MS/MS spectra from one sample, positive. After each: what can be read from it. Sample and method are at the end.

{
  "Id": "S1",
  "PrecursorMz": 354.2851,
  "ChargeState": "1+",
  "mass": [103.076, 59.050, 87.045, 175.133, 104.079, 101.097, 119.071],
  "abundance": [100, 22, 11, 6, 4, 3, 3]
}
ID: C17H40NO6+; most likely C17H36O6 as [M+NH4]+. No structure assigned. Likely class: Organooxygen compounds. Confidence 0.95. RT 863 s.
Assigned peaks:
59.050 C3H7O+
87.045 C4H7O2+
103.076 C5H11O2+
175.133 C9H19O3+
Structure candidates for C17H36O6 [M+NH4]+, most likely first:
CCCCOCCOCCOCOCCOCCOCCCC (42%)
other (58%)

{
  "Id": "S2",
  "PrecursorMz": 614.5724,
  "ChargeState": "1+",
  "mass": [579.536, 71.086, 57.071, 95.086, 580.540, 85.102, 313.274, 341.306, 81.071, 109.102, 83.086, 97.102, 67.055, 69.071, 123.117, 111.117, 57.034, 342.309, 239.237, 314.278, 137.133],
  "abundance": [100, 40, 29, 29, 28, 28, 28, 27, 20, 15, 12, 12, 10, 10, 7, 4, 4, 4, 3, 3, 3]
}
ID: Level 3: DG 16:0_18:0 | C37H72O5 | [M+NH4]+. RT 865 s.
Assigned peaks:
57.071 C4H9+
67.055 C5H7+
69.071 C5H9+
71.086 C5H11+
81.071 C6H9+
83.086 C6H11+
85.102 C6H13+
95.086 C7H11+
97.102 C7H13+
109.102 C8H13+
123.117 C9H15+
313.274 C19H37O3+
341.306 C21H41O3+
579.536 C37H71O4+ (H2O + NH3 lost)

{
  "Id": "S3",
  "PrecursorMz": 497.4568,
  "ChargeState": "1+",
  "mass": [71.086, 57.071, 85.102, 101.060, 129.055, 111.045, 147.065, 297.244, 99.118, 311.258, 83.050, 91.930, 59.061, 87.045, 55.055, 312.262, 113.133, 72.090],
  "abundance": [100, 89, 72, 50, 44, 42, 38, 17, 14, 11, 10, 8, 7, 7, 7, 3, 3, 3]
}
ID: The ion is C31H61O4+. Likely class: Fatty Acyls. Confidence 0.98. RT 862 s.
Assigned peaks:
55.055 C4H7+
57.071 C4H9+
71.086 C5H11+
83.050 C5H7O+
85.102 C6H13+
87.045 C4H7O2+
99.118 C7H15+
101.060 C5H9O2+
111.045 C6H7O2+
129.055 C6H9O3+
147.065 C6H11O4+
297.244 C18H33O3+
311.258 C19H35O3+

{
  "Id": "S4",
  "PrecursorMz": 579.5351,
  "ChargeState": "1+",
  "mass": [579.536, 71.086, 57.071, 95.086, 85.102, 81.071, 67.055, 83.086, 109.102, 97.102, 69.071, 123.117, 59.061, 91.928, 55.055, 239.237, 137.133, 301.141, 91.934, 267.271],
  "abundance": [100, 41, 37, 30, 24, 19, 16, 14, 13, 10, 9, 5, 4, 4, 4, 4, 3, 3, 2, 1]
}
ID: The ion is C37H71O4+. Likely class: Glycerolipids. Confidence 1.00. RT 864 s.
Assigned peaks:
55.055 C4H7+
57.071 C4H9+
67.055 C5H7+
69.071 C5H9+
71.086 C5H11+
81.071 C6H9+
83.086 C6H11+
85.102 C6H13+
95.086 C7H11+
97.102 C7H13+
109.102 C8H13+
123.117 C9H15+
137.133 C10H17+
239.237 C16H31O+
579.536 precursor

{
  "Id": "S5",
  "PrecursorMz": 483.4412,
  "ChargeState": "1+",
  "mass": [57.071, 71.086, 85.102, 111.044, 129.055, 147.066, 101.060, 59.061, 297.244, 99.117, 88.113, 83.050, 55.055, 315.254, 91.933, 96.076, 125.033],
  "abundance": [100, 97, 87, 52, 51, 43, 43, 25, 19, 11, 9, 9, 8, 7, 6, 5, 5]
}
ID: C30H59O4+; most likely C30H58O4 as [M+H]+. No structure assigned. Likely class: Fatty Acyls. Confidence 0.98. RT 864 s.
Assigned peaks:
55.055 C4H7+
57.071 C4H9+
71.086 C5H11+
83.050 C5H7O+
85.102 C6H13+
99.117 C7H15+
101.060 C5H9O2+
111.044 C6H7O2+
129.055 C6H9O3+
147.066 C6H11O4+
297.244 C18H33O3+
315.254 C18H35O4+
Structure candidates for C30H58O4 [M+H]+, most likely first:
bis(10-methylundecyl) hexanedioate, CC(C)CCCCCCCCCOC(=O)CCCCC(=O)OCCCCCCCCCC(C)C (24%)
didodecyl hexanedioate, CCCCCCCCCCCCOC(=O)CCCCC(=O)OCCCCCCCCCCCC (9%)
bis(2-ethyldecyl) hexanedioate, CCCCCCCCC(CC)COC(=O)CCCCC(=O)OCC(CC)CCCCCCCC (5%)
bis(2-butyloctyl) hexanedioate, CCCCCCC(CCCC)COC(=O)CCCCC(=O)OCC(CCCC)CCCCCC (4%)
other (58%)

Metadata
Organism: Homo sapiens
MS platform: Q-Exactive
Preparation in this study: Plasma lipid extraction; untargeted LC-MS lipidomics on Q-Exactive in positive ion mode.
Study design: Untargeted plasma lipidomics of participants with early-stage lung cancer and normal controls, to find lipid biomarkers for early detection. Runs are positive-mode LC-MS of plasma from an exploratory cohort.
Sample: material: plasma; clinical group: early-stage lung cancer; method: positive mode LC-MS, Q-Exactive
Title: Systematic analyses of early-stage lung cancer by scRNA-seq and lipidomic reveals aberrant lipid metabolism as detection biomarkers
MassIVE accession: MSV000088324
